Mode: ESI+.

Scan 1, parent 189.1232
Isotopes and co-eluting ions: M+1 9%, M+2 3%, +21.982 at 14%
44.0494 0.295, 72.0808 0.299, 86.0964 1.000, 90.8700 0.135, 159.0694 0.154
Likely formula C8H16N2O3 ([M+H]+, ion C8H17N2O3+). Likely class: Carboxylic acids and derivatives. Confidence 0.97. It comes off at 18.8 min. Collision energy 50.
Peak formulas, by exact mass: 44.0494 C2H6N+; 72.0808 C4H10N+; 86.0964 C5H12N+

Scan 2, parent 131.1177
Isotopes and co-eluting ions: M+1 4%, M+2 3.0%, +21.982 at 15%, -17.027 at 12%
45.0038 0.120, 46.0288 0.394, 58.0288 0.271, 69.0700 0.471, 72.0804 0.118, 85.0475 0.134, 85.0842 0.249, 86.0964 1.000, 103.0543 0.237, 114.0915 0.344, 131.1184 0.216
Likely formula C6H14N2O ([M+H]+, ion C6H15N2O+). Likely class: Carboxylic acids and derivatives. Confidence 0.97. It comes off at 18.8 min. Collision energy 50.
Structure candidates for C6H14N2O [M+H]+, most likely first: N-(5-aminopentyl)formamide, NCCCCCNC=O (45%); other (55%)
Peak formulas, by exact mass: 46.0288 CH4NO+; 58.0288 C2H4NO+; 69.0700 C5H9+; 72.0804 C4H10N+; 86.0964 C5H12N+; 114.0915 C6H12NO+; 131.1184 C6H15N2O+ (precursor)

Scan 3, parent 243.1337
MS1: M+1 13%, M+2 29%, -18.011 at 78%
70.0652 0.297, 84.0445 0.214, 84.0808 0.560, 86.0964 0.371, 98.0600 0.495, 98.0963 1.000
Composition C11H19N2O4+; not identified further. Confidence 0.99. It comes off at 18.8 min. Collision energy 50.
Peak formulas, by exact mass: 70.0652 C4H8N+; 84.0445 C4H6NO+; 84.0808 C5H10N+; 86.0964 C5H12N+; 98.0600 C5H8NO+; 98.0963 C6H12N+

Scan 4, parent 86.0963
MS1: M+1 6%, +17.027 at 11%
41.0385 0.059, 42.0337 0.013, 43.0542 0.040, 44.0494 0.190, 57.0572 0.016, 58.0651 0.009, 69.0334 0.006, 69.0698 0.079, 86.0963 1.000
Composition C5H12N+; not identified further. May be an in-source fragment. Confidence 1.00. It comes off at 18.8 min. Collision energy 50.
Peak formulas, by exact mass: 41.0385 C3H5+; 42.0337 C2H4N+; 43.0542 C3H7+; 44.0494 C2H6N+; 58.0651 C3H8N+; 69.0698 C5H9+; 86.0963 C5H12N+ (precursor)

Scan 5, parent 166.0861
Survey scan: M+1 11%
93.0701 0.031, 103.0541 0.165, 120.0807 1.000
[M+H]+ of Phenylalanine (C9H11NO2); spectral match. NC(Cc1ccccc1)C(=O)O. Class: Organic acids and derivatives > Carboxylic acids and derivatives. It comes off at 18.8 min. Collision energy 50.
Peak formulas, by exact mass: 93.0701 C7H9+; 103.0541 C8H7+; 120.0807 C8H10N+

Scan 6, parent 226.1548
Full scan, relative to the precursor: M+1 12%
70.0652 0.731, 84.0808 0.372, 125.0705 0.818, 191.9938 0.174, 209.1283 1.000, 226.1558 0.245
Likely formula C11H19N3O2 ([M+H]+, ion C11H20N3O2+). Likely class: Carboxylic acids and derivatives. Confidence 0.81. It comes off at 18.8 min. Collision energy 50.
Structure candidates for C11H19N3O2 [M+H]+, most likely first: NCCCCC1NC(=O)C2CCCN2C1=O (30%); other (70%)
Peak formulas, by exact mass: 70.0652 C4H8N+; 84.0808 C5H10N+; 125.0705 C6H9N2O+; 209.1283 C11H17N2O2+; 226.1558 C11H20N3O2+ (precursor)

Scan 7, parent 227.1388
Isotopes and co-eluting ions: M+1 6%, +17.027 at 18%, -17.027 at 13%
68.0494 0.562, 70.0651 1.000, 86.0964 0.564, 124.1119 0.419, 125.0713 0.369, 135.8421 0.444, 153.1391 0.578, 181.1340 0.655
Likely formula C11H18N2O3 ([M+H]+, ion C11H19N2O3+). Likely class: Carboxylic acids and derivatives. Confidence 0.90. It comes off at 18.8 min. Collision energy 50.
Peak formulas, by exact mass: 68.0494 C4H6N+; 70.0651 C4H8N+; 86.0964 C5H12N+; 124.1119 C8H14N+; 125.0713 C6H9N2O+; 153.1391 C9H17N2+; 181.1340 C10H17N2O+

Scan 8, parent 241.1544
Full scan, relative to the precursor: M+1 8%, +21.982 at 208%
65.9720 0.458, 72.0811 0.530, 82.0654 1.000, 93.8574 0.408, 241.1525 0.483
Composition C12H21N2O3+; not identified further. Likely class: Carboxylic acids and derivatives. Confidence 0.94. It comes off at 18.8 min. Collision energy 50.
Peak formulas, by exact mass: 72.0811 C4H10N+; 82.0654 C5H8N+; 241.1525 C12H21N2O3+ (precursor)

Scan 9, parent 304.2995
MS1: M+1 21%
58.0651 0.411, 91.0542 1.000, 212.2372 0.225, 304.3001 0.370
Composition C21H38N+; not identified further. Likely class: Benzene and substituted derivatives. Confidence 1.00. It comes off at 18.8 min. Collision energy 50.
Peak formulas, by exact mass: 58.0651 C3H8N+; 91.0542 C7H7+; 212.2372 C14H30N+; 304.3001 C21H38N+ (precursor)

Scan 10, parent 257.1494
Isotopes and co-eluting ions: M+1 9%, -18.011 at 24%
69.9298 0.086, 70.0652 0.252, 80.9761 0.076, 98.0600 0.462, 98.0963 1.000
Composition C12H21N2O4+; not identified further. Confidence 0.90. It comes off at 18.8 min. Collision energy 50.
Peak formulas, by exact mass: 70.0652 C4H8N+; 98.0600 C5H8NO+; 98.0963 C6H12N+

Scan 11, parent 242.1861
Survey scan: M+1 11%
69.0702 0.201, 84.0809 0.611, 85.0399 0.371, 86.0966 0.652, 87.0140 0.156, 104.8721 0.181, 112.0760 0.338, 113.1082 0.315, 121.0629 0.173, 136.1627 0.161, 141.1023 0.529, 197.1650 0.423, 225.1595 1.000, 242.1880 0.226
Likely formula C12H23N3O2 ([M+H]+, ion C12H24N3O2+). Confidence 0.73. It comes off at 18.8 min. Collision energy 50.
Structure candidates for C12H23N3O2 [M+H]+, most likely first: 3-(4-aminobutyl)-6-(2-methylpropyl)piperazine-2,5-dione, CC(C)CC1NC(=O)C(CCCCN)NC1=O (34%); 3-(4-aminobutyl)-6-[(2S)-butan-2-yl]piperazine-2,5-dione, CCC(C)C1NC(=O)C(CCCCN)NC1=O (in silico) (12%); other (54%)
Peak formulas, by exact mass: 69.0702 C5H9+; 84.0809 C5H10N+; 85.0399 C3H5N2O+; 86.0966 C5H12N+; 112.0760 C6H10NO+; 113.1082 C6H13N2+; 121.0629 C6H7N3+•; 141.1023 C7H13N2O+; 197.1650 C11H21N2O+; 225.1595 C12H21N2O2+; 242.1880 C12H24N3O2+ (precursor)

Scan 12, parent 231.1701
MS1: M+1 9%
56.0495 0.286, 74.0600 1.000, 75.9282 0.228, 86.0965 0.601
Likely formula C11H22N2O3 ([M+H]+, ion C11H23N2O3+). Likely class: Carboxylic acids and derivatives. Confidence 0.96. It comes off at 18.8 min. Collision energy 50.
Peak formulas, by exact mass: 56.0495 C3H6N+; 74.0600 C3H8NO+; 86.0965 C5H12N+

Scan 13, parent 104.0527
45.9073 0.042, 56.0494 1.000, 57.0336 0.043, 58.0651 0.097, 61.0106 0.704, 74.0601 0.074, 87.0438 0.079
Composition C4H10NS+; not identified further. May be an in-source fragment. Confidence 1.00. It comes off at 18.8 min. Collision energy 50.
Peak formulas, by exact mass: 56.0494 C3H6N+; 58.0651 C3H8N+; 61.0106 C2H5S+

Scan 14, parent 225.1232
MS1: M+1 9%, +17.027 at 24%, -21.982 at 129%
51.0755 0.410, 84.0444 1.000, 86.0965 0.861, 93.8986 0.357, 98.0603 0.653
Composition C11H17N2O3+; not identified further. Confidence 0.93. It comes off at 18.8 min. Collision energy 50.
Structure candidates for C11H18N2O4 [M+H-H2O]+, most likely first: Pyroglutamylleucine, CC(C)CC(NC(=O)C1CCC(=O)N1)C(=O)O (15%); other (85%)
Peak formulas, by exact mass: 84.0444 C4H6NO+; 86.0965 C5H12N+; 98.0603 C5H8NO+

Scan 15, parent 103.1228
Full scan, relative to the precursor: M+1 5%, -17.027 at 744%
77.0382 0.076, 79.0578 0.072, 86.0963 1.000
Likely formula C5H14N2 ([M+H]+, ion C5H15N2+). Likely class: Organonitrogen compounds. Confidence 0.90. It comes off at 18.8 min. Collision energy 50.
Structure candidates for C5H14N2 [M+H]+, most likely first: Dimethylaminopropylamine, CN(C)CCCN (32%); Cadaverine, NCCCCCN (7%); other (61%)
Peak formulas, by exact mass: 86.0963 C5H12N+

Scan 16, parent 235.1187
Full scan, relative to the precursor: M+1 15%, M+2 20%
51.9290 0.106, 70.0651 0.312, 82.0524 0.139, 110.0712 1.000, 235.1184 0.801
[M+H]+ of C11H14N4O2: Cyclo(his-pro), O=C1C(Cc2cnc[nH]2)N=C(O)C2CCCN12. Likely class: Carboxylic acids and derivatives. Confidence 0.96. It comes off at 18.8 min. Collision energy 50.
Structure candidates for C11H14N4O2 [M+H]+, most likely first: Cyclo(his-pro), O=C1C(Cc2cnc[nH]2)N=C(O)C2CCCN12 (96%); other (4%)
Peak formulas, by exact mass: 70.0651 C4H8N+ pyrrolinium (proline/pyrrolidine immonium); 110.0712 C5H8N3+ histidine immonium; 235.1184 C11H15N4O2+ (precursor)

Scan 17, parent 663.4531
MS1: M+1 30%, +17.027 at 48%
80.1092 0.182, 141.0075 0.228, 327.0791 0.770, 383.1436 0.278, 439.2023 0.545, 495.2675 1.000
No confident match or formula. It comes off at 18.8 min. Collision energy 50.

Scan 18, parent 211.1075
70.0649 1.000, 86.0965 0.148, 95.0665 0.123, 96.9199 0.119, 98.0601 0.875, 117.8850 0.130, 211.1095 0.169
Composition C10H15N2O3+; not identified further. Confidence 0.99. It comes off at 18.8 min. Collision energy 50.
Structure candidates for C10H14N2O3 [M+H]+, most likely first: Cyclic-Pro-hyp, O=C1C2CC(O)CN2C(=O)C2CCCN12 (11%); other (89%)
Peak formulas, by exact mass: 70.0649 C4H8N+; 86.0965 C5H12N+; 98.0601 C5H8NO+; 211.1095 C10H15N2O3+ (precursor)

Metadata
Organism: Escherichia coli
MS platform: Thermo Orbitrap Exploris 240
Material: culture supernatant
Time: 4 h
Treatment: untreated growth control
Strain: clinical isolate
Study: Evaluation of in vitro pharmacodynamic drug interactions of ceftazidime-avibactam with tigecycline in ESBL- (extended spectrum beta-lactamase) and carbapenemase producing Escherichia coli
